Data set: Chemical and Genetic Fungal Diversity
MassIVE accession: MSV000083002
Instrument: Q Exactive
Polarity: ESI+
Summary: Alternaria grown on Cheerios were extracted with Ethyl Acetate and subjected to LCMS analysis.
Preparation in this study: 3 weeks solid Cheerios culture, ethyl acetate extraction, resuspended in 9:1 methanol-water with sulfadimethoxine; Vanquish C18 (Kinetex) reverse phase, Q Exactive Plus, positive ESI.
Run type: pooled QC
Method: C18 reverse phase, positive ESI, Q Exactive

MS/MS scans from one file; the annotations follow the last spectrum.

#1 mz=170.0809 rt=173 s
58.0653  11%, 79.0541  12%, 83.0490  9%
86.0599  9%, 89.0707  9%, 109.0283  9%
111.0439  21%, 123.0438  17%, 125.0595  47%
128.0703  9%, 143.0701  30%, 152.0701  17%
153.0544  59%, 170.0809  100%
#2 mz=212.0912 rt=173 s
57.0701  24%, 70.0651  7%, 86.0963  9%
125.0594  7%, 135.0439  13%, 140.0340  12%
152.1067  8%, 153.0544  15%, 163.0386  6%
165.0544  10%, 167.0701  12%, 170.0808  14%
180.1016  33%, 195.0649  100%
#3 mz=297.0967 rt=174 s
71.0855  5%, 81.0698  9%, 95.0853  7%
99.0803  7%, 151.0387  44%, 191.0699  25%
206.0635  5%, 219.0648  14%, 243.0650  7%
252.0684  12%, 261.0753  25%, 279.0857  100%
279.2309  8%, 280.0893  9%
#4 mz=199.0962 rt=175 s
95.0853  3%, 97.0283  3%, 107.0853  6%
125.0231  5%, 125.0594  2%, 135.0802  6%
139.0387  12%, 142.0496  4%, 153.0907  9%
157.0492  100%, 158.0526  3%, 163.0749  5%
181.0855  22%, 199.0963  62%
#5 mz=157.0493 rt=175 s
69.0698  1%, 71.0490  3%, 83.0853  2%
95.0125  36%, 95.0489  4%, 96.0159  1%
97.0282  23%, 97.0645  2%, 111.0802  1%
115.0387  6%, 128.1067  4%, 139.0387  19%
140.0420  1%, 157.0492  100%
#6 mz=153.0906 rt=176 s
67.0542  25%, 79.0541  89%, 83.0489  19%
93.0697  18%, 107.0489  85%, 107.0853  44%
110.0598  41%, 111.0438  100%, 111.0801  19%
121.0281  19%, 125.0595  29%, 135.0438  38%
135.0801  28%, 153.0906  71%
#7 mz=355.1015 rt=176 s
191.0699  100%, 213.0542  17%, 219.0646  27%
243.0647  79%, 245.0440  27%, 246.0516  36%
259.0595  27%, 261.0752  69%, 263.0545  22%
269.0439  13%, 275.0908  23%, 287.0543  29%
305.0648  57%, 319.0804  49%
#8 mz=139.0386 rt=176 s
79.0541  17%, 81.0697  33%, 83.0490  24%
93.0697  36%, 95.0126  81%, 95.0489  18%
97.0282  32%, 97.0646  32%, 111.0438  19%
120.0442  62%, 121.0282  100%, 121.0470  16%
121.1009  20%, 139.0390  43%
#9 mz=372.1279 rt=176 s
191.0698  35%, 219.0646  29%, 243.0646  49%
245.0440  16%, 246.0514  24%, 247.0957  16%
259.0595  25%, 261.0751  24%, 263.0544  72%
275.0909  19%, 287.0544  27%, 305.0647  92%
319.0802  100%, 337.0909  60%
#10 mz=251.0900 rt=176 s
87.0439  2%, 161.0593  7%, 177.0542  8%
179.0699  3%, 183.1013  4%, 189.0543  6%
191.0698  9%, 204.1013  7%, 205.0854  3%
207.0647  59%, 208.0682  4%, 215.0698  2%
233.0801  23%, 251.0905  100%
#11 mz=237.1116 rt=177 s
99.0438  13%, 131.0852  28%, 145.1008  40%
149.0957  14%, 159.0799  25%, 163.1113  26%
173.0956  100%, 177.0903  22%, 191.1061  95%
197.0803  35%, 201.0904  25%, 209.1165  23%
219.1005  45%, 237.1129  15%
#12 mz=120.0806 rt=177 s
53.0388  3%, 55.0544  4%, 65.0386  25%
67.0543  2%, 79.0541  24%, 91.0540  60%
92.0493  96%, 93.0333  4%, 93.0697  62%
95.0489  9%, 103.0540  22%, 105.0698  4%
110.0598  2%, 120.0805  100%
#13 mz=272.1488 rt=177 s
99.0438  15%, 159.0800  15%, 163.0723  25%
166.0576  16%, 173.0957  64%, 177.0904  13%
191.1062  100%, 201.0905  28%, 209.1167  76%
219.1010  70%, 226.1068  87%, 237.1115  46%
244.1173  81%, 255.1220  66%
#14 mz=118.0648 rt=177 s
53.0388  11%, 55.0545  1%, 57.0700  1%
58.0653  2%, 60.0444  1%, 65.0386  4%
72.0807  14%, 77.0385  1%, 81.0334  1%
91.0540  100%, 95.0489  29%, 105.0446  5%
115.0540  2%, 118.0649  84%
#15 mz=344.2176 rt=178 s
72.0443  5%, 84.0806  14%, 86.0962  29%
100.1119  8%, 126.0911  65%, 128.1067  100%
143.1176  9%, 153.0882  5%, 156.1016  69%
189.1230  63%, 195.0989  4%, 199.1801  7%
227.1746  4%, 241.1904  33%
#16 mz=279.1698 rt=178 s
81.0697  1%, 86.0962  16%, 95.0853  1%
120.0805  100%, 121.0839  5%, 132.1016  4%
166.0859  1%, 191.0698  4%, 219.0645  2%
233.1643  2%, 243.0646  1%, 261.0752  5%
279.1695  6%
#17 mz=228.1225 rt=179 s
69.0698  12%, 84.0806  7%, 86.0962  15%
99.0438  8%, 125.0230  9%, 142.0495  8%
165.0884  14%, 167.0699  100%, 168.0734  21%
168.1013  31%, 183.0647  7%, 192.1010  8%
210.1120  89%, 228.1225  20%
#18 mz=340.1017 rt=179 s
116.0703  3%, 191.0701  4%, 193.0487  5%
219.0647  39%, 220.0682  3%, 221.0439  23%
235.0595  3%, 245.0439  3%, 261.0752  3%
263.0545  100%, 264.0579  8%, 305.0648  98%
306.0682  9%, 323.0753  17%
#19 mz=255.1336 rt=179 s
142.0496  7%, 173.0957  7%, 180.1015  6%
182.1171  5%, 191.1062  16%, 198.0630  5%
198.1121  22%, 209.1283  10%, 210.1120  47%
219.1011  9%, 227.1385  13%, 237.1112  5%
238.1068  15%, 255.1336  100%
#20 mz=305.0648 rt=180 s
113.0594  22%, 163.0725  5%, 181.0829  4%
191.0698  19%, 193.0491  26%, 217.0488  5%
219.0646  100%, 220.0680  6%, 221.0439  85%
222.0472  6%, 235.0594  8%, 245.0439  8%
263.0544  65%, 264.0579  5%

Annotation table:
1 (170.0809): Ion formula C8H12NO3+; adduct and structure open.
2 (212.0912): Ion formula C10H14NO4+; adduct and structure open.
3 (297.0967): C14H17O7+; most likely C14H16O7 as [M+H]+. No structure assigned.
Possible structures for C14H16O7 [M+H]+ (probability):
- 0.10 Cc1cc(O)cc2c1C(=O)CC(O)(CC(O)CC(=O)O)O2 (in silico)
- 0.09 CC(=O)Oc1cc(O)c(C)cc1C(=O)CC(O)CC(=O)O
- 0.81 something else
4 (199.0962): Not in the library, but it fragments like Frequentin (CCCC=CC=CC1CC(O)C(O)C(=O)C1C=O) offset by -54.0470 = -C4H6. Likely C10H14O4, observed as [M+H]+. The scaffold is a hypothesis.
5 (157.0493): Ion formula C7H9O4+; adduct and structure open.
6 (153.0906): Ion formula C9H13O2+; adduct and structure open.
7 (355.1015): Ion formula C16H19O9+; adduct and structure open.
8 (139.0386): Ion formula C7H7O3+; adduct and structure open.
9 (372.1279): C16H22NO9+; most likely C16H18O9 as [M+NH4]+. No structure assigned.
10 (251.0900): C13H15O5+; most likely C13H14O5 as [M+H]+. No structure assigned.
11 (237.1116): Ion formula C13H17O4+; adduct and structure open. May be an in-source fragment of 13.
12 (120.0806): Ion formula C8H10N+; adduct and structure open. Possibly an in-source product of 16.
13 (272.1488): Ion formula C13H22NO5+; adduct and structure open.
14 (118.0648): Ion formula C8H8N+; adduct and structure open.
15 (344.2176): C16H30N3O5+; most likely C16H29N3O5 as [M+H]+. No structure assigned. Class: Carboxylic acids and derivatives.
Possible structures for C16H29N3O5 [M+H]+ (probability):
- 0.15 CC(=O)NCCCCC(NC(=O)C(CC(C)C)NC(C)=O)C(=O)O (in silico)
- 0.04 CCC(C)C(NC(C)=O)C(=O)NC(CCCCNC(C)=O)C(=O)O (in silico)
- 0.81 something else
16 (279.1698): [M+H]+ of H-Phe-Leu-OH (C15H22N2O3); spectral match. CC(C)CC(NC(=O)C(N)Cc1ccccc1)C(=O)O Could also be Phenylalanylisoleucine (CCC(C)C(NC(=O)C(N)Cc1ccccc1)C(=O)O).
17 (228.1225): C11H18NO4+; most likely C11H17NO4 as [M+H]+. No structure assigned.
18 (340.1017): C15H18NO8+; most likely C15H14O8 as [M+NH4]+. No structure assigned.
19 (255.1336): C12H19N2O4+; most likely C12H18N2O4 as [M+H]+. No structure assigned.
20 (305.0648): Ion formula C15H13O7+; adduct and structure open.
